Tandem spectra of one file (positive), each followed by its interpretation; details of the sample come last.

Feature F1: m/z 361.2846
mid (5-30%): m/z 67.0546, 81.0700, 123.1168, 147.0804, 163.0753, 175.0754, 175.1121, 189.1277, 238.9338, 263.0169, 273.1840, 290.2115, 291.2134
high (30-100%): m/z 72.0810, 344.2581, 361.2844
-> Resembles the [M+H]+ spectrum of putrescine-C11:0 (CCCCCCCCCCC(=O)NCCCCN, m/z 257.2587); the precursor differs by +C7H4O. Ion C22H37N2O2+, neutral C22H36N2O2. The link is tentative. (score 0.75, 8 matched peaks). Eluted at 278 s.

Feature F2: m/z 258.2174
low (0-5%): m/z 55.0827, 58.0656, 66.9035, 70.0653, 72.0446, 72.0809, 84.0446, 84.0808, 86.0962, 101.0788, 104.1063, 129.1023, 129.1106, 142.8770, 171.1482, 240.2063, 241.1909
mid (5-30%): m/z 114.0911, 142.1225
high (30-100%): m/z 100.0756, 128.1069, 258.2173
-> Ion C13H28N3O2+, likely [M+H]+ of C13H27N3O2; structure open. (p = 0.86). Eluted at 31 s.
Candidates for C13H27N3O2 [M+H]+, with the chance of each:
CCCC(=O)NCCCCNCCCNC(C)=O (in silico) (12%)
CCCC(=O)NCCCNCCCCNC(C)=O (in silico) (7%)
none of these (81%)

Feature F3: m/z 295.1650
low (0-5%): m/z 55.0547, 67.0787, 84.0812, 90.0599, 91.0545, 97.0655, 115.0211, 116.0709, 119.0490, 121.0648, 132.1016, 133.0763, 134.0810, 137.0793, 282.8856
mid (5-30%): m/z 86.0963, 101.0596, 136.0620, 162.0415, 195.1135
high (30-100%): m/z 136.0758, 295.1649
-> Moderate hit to H-Tyr-Ile-OH, CCC(C)C(NC(=O)C(N)Cc1ccc(O)cc1)C(=O)O; C15H22N2O4 as [M+H]+. The formula is firmer than the structure. The spectrum does not separate it from H-Tyr-Leu-OH (CC(C)CC(NC(=O)C(N)Cc1ccc(O)cc1)C(=O)O). Belongs to Organic acids and derivatives > Carboxylic acids and derivatives. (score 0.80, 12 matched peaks). Eluted at 119 s.

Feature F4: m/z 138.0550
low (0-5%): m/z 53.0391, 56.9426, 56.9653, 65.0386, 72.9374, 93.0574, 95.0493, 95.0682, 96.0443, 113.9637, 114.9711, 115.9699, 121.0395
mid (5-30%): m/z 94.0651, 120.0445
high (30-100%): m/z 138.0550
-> C7H7NO2, [M+H]+: 4-aminobenzoic acid or an isomer (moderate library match). Nc1ccc(C(=O)O)cc1. Belongs to Benzene and substituted derivatives. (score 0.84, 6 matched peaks). Eluted at 41 s.

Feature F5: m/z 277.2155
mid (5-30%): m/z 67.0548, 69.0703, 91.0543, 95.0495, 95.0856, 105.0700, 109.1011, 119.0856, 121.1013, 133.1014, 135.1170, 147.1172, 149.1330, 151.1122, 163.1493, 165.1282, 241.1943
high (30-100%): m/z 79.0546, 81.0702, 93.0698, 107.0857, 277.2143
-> C18H28O2, seen as [M+H]+: FA 18:4. Double-bond position and branching are not determined. Belongs to fatty acid. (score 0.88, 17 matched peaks). Eluted at 395 s.

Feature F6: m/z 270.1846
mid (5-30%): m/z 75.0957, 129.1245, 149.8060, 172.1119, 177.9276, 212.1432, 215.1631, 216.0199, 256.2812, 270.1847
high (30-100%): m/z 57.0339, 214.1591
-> Ion C18H24NO+, likely [M+H]+ of C18H23NO; structure open. (p = 0.95). Eluted at 412 s.

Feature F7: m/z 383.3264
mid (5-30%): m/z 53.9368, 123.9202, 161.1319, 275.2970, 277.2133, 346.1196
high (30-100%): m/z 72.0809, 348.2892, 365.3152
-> Ion C22H43N2O3+, likely [M+H]+ of C22H42N2O3; structure open. (p = 0.86). Eluted at 280 s.

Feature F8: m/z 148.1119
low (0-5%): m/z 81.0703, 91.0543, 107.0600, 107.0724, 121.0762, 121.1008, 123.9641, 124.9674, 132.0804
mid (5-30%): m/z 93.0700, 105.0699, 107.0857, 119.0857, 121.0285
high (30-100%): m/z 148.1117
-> Composition C10H14N+; not identified further. (p = 0.99). Eluted at 475 s.

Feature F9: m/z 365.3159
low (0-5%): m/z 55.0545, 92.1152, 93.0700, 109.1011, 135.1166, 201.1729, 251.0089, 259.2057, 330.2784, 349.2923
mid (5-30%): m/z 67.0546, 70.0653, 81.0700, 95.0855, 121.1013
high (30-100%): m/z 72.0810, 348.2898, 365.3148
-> Composition C22H41N2O2+; not identified further. (p = 0.99). Eluted at 280 s.

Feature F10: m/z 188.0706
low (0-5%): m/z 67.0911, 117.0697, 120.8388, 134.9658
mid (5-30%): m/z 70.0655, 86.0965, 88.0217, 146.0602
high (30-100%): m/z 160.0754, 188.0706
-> Composition C11H10NO2+; not identified further. (p = 0.98). Eluted at 172 s.

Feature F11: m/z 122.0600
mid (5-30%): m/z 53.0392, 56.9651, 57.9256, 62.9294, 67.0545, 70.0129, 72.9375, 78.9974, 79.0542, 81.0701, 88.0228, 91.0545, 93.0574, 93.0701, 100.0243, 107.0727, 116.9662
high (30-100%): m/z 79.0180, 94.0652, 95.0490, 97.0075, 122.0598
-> Composition C7H8NO+; not identified further. (p = 0.95). Eluted at 154 s.

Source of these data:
Source: Rattus
Mass spectrometer: Q Exactive
Preparation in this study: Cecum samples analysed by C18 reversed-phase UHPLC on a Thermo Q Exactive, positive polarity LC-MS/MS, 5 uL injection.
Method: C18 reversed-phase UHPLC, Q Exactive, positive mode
Material: cecum
Title: SEED - Rat Cecum
